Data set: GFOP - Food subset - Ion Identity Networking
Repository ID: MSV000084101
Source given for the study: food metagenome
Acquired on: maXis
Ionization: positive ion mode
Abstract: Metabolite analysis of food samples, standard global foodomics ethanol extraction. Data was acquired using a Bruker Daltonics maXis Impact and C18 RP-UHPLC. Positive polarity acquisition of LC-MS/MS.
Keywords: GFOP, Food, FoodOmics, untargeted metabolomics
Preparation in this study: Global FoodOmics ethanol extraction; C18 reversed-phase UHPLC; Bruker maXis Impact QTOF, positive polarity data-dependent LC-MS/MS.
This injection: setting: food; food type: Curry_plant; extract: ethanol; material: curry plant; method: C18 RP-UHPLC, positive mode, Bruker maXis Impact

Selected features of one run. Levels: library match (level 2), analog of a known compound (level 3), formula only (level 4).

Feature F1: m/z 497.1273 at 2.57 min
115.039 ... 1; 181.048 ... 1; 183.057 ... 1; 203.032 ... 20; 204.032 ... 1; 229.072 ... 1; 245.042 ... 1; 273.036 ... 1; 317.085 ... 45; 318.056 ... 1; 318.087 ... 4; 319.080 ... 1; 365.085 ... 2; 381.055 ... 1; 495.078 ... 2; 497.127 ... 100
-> C20H26NaO13+; most likely C20H26O13 as [M+Na]+. No structure assigned.
Ranked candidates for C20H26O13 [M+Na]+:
  Caffeic acid [apiosyl-(1->6)-glucosyl] ester, O=C(C=Cc1ccc(O)c(O)c1)OC1OC(COC2OCC(O)(CO)C2O)C(O)C(O)C1O (0.09)
  O=C(C=Cc1ccc(O)c(O)c1)OC1OC(COC2OCC(O)C(O)C2O)C(O)C(O)C1O (in silico) (0.04)
  other (0.87)
Fragment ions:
  203.032 = C9H8NaO4+
  317.085 = C11H18NaO9+
  497.127 = C20H26NaO13+ (precursor)

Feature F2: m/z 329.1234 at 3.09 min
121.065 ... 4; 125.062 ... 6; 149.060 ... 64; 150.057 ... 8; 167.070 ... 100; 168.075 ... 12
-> Ion formula C15H21O8+; adduct and structure open.
Fragment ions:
  121.065 = C8H9O+
  149.060 = C9H9O2+

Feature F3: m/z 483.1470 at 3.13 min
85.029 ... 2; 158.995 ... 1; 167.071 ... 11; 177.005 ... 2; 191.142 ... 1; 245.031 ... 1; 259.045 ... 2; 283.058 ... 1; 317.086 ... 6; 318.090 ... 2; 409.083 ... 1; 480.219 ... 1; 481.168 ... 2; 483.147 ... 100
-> No annotation.

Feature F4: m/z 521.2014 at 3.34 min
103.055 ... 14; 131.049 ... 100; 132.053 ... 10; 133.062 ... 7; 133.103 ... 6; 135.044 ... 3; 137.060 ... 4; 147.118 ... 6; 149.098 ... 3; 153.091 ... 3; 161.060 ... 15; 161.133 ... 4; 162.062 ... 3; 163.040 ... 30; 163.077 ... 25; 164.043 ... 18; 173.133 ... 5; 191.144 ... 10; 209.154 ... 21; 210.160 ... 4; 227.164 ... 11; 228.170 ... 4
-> Ion formula C26H33O11+; adduct and structure open.
Fragment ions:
  103.055 = C8H7+
  131.049 = C9H7O+
  137.060 = C8H9O2+
  147.118 = C11H15+
  161.060 = C10H9O2+
  163.040 = C9H7O3+
  163.077 = C10H11O2+
  173.133 = C13H17+
  191.144 = C13H19O+
  209.154 = C13H21O2+
  227.164 = C13H23O3+

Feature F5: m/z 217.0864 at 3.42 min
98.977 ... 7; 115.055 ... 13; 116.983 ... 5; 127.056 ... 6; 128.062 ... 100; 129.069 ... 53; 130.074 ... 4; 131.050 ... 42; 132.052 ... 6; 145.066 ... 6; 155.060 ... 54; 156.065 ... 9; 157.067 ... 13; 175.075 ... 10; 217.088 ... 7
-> Ion formula C13H13O3+; adduct and structure open.
Fragment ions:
  115.055 = C9H7+
  128.062 = C10H8+•
  131.050 = C9H7O+ loss of C4H6O2
  145.066 = C10H9O+ loss of C3H4O2
  217.088 = C13H13O3+ (precursor)

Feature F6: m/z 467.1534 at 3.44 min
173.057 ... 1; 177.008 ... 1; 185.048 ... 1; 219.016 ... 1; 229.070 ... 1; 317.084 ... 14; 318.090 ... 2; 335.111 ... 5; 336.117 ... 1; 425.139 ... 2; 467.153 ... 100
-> C20H28NaO11+; most likely C20H28O11 as [M+Na]+. No structure assigned. Likely class: Organooxygen compounds.
Ranked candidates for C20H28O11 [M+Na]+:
  CC(=O)c1c(C)cccc1OC1OC(COC2OCC(O)C(O)C2O)C(O)C(O)C1O (0.13)
  other (0.87)
Fragment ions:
  173.057 = C9H10NaO2+
  229.070 = C10H13O6+
  317.084 = C11H18NaO9+
  335.111 = C15H20NaO7+
  467.153 = C20H28NaO11+ (precursor)

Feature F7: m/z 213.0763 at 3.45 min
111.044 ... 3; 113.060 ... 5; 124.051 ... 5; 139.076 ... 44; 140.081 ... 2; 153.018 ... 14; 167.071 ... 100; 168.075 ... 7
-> C10H13O5+; most likely C10H12O5 as [M+H]+. No structure assigned.
Fragment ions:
  113.060 = C6H9O2+
  139.076 = C8H11O2+ loss of C2H2O3
  153.018 = C7H5O4+ loss of C3H8O

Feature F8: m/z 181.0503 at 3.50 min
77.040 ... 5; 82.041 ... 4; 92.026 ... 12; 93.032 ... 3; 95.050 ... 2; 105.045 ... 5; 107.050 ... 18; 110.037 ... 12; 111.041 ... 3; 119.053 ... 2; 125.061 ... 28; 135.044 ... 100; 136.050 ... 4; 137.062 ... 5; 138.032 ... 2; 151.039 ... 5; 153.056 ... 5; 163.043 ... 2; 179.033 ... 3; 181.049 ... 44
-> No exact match. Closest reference: Atranol, Cc1cc(O)c(C=O)c(O)c1 ([M+H]+ 153.0546), shifted by +27.9949 (+CO). So [M+H]+ of C9H8O4. The formula is firmer than the structure.
Fragment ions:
  95.050 = C6H7O+ loss of C3H2O3
  107.050 = C7H7O+ loss of C2H2O3
  110.037 = C6H6O2+•
  125.061 = C7H9O2+ loss of C2O2
  135.044 = C8H7O2+ loss of CH2O2
  151.039 = C8H7O3+ loss of CH2O
  153.056 = C8H9O3+ loss of CO
  181.049 = C9H9O4+ (precursor)

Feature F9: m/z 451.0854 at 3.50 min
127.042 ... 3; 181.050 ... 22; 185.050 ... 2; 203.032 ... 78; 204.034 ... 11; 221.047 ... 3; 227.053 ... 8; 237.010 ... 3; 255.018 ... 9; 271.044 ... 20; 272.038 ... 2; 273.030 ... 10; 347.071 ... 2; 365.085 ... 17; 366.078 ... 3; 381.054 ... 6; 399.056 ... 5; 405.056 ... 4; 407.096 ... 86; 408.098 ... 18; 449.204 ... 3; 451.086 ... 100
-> C18H20NaO12+; most likely C18H20O12 as [M+Na]+. No structure assigned.
Ranked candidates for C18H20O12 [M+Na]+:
  COc1cc2c(c(OC3OC(COC(=O)CC(=O)O)C(O)C(O)C3O)c1)C(=O)OC2 (0.16)
  O=C(O)CC(=O)OCC1OC(Oc2c(O)ccc3c2OC(=O)CC3)C(O)C(O)C1O (in silico) (0.03)
  other (0.81)
Fragment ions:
  181.050 = C9H9O4+
  203.032 = C9H8NaO4+
  227.053 = C8H12NaO6+
  271.044 = C9H12NaO8+
  365.085 = C15H18NaO9+ loss of C3H2O3
  407.096 = C17H20NaO10+ loss of CO2
  451.086 = C18H20NaO12+ (precursor)

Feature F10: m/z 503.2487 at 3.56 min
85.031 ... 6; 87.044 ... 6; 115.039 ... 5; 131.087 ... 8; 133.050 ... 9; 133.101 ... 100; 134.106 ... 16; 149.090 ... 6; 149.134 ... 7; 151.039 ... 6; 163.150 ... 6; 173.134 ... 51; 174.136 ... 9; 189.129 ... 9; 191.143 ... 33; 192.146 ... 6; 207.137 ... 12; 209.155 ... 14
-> Ion formula C24H39O11+; adduct and structure open.
Ranked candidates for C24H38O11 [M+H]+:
  CC(=O)C=CC1=C(C)CC(OC2OC(COC3OCC(O)(CO)C3O)C(O)C(O)C2O)CC1(C)C (0.16)
  CC1=C(C=CC(C)OC2OC(CO)C(O)C(O)C2OC2OCC(O)(CO)C2O)C(C)(C)CC(=O)C1 (0.05)
  other (0.79)
Fragment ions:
  87.044 = C4H7O2+
  115.039 = C5H7O3+
  133.050 = C5H9O4+
  133.101 = C10H13+
  149.134 = C11H17+
  151.039 = C8H7O3+
  173.134 = C13H17+
  191.143 = C13H19O+
  209.155 = C13H21O2+

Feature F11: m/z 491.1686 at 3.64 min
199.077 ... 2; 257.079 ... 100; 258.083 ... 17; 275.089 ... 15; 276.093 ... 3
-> Ion formula C26H28NaO8+; adduct and structure open.
Fragment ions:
  257.079 = C13H14NaO4+
  275.089 = C13H16NaO5+

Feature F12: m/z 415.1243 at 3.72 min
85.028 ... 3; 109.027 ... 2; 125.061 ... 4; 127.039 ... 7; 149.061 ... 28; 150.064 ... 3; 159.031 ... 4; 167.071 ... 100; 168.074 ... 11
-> C18H23O11+; most likely C18H22O11 as [M+H]+. No structure assigned.
Fragment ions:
  127.039 = C6H7O3+
  149.061 = C9H9O2+

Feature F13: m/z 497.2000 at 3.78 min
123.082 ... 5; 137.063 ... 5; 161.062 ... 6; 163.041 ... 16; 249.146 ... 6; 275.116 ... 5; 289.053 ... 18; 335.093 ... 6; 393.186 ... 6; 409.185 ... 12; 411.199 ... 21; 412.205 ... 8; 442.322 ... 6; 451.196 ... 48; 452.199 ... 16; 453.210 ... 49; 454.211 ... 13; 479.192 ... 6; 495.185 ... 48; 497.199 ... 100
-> C22H34NaO11+; most likely C22H34O11 as [M+Na]+. No structure assigned.
Fragment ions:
  249.146 = C13H22NaO3+
  289.053 = C9H14NaO9+
  411.199 = C19H32NaO8+ loss of C3H2O3
  451.196 = C21H32NaO9+ loss of CH2O2
  453.210 = C21H34NaO9+ loss of CO2
  479.192 = C22H32NaO10+ loss of H2O
  497.199 = C22H34NaO11+ (precursor)

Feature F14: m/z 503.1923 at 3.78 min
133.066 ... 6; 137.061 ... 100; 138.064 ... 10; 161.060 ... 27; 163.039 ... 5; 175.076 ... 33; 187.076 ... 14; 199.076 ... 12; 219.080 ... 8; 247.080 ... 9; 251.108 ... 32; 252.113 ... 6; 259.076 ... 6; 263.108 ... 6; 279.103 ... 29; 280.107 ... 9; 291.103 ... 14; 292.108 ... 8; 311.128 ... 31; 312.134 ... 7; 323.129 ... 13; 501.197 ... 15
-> [M+H-H2O]+, C26H32O11, C(O)C1c2cc(C=CCO)cc(OC)c2OC1c1ccc(OC2OC(CO)C(O)C(O)C2O)c(OC)c1, Dehydrodiconiferyl alcohol 4-O-beta-D-glucopyranoside [level 2] Regioisomers cannot be ruled out by MS2.
Fragment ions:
  137.061 = C8H9O2+
  161.060 = C10H9O2+
  175.076 = C11H11O2+
  187.076 = C12H11O2+
  199.076 = C13H11O2+
  219.080 = C16H11O+
  251.108 = C17H15O2+
  259.076 = C18H11O2+
  263.108 = C18H15O2+
  279.103 = C18H15O3+
  291.103 = C19H15O3+
  311.128 = C19H19O4+
  323.129 = C20H19O4+

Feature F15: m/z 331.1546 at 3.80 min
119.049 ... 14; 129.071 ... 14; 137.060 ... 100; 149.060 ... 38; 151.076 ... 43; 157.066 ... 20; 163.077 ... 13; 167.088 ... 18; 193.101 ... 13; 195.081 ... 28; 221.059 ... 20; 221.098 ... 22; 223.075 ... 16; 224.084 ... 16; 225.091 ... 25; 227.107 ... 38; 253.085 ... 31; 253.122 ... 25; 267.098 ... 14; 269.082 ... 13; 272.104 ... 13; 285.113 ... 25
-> Ion formula C19H23O5+; adduct and structure open.
Fragment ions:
  119.049 = C8H7O+
  129.071 = C10H9+
  137.060 = C8H9O2+
  149.060 = C9H9O2+
  151.076 = C9H11O2+
  157.066 = C11H9O+
  163.077 = C10H11O2+
  193.101 = C15H13+
  195.081 = C14H11O+
  221.098 = C16H13O+
  224.084 = C15H12O2+•
  225.091 = C15H13O2+
  227.107 = C15H15O2+
  253.122 = C17H17O2+ loss of C2H6O3
  269.082 = C16H13O4+ loss of C3H10O
  272.104 = C16H16O4+•
  285.113 = C17H17O4+ loss of C2H6O

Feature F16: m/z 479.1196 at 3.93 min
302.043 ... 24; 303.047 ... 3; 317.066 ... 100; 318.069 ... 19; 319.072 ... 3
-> Ion formula C22H23O12+; adduct and structure open.
Fragment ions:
  302.043 = C15H10O7+•
  317.066 = C16H13O7+

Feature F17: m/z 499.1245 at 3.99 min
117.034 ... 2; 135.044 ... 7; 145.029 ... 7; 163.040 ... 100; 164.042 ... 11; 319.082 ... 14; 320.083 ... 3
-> Isochlorogenic acid A, C25H24O12, [M+H-H2O]+, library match (level 2). SMILES c1cc(O)c(O)cc1C=CC(=O)OC1CC(O)(C(=O)O)CC(OC(=O)C=Cc2ccc(O)c(O)c2)C1O Could also be Cynarin (O=C(C=Cc1ccc(O)c(O)c1)OC1CC(OC(=O)C=Cc2ccc(O)c(O)c2)(C(=O)O)CC(O)C1O).
Fragment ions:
  117.034 = C8H5O+
  135.044 = C8H7O2+
  145.029 = C9H5O2+
  163.040 = C9H7O3+
  319.082 = C16H15O7+

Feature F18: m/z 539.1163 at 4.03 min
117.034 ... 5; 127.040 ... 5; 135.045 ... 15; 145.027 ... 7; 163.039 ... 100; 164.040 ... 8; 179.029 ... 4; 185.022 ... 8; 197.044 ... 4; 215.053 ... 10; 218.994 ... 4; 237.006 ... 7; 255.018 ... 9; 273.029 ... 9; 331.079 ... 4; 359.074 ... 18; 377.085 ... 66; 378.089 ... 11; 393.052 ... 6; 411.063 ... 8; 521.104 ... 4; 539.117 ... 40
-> Isochlorogenic acid A, O=C(C=Cc1ccc(O)c(O)c1)OC1CC(O)(C(=O)O)CC(OC(=O)C=Cc2ccc(O)c(O)c2)C1O or a close isomer (C25H24O12, [M+Na]+).
Ranked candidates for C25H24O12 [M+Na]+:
  Isochlorogenic acid A, O=C(C=Cc1ccc(O)c(O)c1)OC1CC(O)(C(=O)O)CC(OC(=O)C=Cc2ccc(O)c(O)c2)C1O (0.28)
  O=C(C=Cc1ccc(O)c(O)c1)OC1CC(OC(=O)C=Cc2ccc(O)c(O)c2)C(O)C(O)(C(=O)O)C1 (0.12)
  1,4-Dicaffeoylquinic acid, O=C(C=Cc1ccc(O)c(O)c1)OC1C(O)CC(OC(=O)C=Cc2ccc(O)c(O)c2)(C(=O)O)CC1O (0.09)
  O=C(C=Cc1ccc(O)c(O)c1)OC1CCC(OC(=O)C=Cc2ccc(O)c(O)c2)(C(=O)O)C(O)C1O (0.06)
  O=C(C=Cc1ccc(O)c(O)c1)OC1CC(O)(C(=O)O)CC(O)C1OC(=O)C=Cc1cccc(O)c1O (0.05)
  other (0.40)
Fragment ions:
  117.034 = C8H5O+
  127.040 = C6H7O3+
  135.045 = C8H7O2+
  145.027 = C7H6NaO2+
  163.039 = C9H7O3+
  185.022 = C9H6NaO3+
  197.044 = C7H10NaO5+
  215.053 = C7H12NaO6+
  331.079 = C15H16NaO7+
  359.074 = C16H16NaO8+
  377.085 = C16H18NaO9+
  539.117 = C25H24NaO12+ (precursor)

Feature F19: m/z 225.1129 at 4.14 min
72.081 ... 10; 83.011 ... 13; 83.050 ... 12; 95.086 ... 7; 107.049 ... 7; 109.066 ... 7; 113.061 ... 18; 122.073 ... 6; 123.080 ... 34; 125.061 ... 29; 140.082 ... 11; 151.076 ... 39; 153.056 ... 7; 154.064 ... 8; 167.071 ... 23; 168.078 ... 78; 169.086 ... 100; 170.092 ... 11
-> C12H17O4+; most likely C12H16O4 as [M+H]+. No structure assigned. Likely class: Pyrans.
Ranked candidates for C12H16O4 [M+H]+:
  CCC(=O)C(C)c1oc(=O)c(C)c(O)c1C (in silico) (0.20)
  CCC(=O)C(C)c1cc(OC)c(C)c(=O)o1 (in silico) (0.03)
  other (0.77)
Fragment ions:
  83.050 = C5H7O+
  95.086 = C7H11+
  107.049 = C7H7O+
  109.066 = C7H9O+
  113.061 = C6H9O2+
  123.080 = C8H11O+
  125.061 = C7H9O2+
  151.076 = C9H11O2+ loss of C3H6O2
  153.056 = C8H9O3+ loss of C4H8O
  168.078 = C9H12O3+•
  169.086 = C9H13O3+ loss of C3H4O

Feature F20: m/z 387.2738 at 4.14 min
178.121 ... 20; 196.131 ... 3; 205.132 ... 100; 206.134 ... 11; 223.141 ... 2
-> Ion formula C20H36N4NaO2+; adduct and structure open.
Fragment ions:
  178.121 = C9H17NNaO+
  205.132 = C10H18N2NaO+
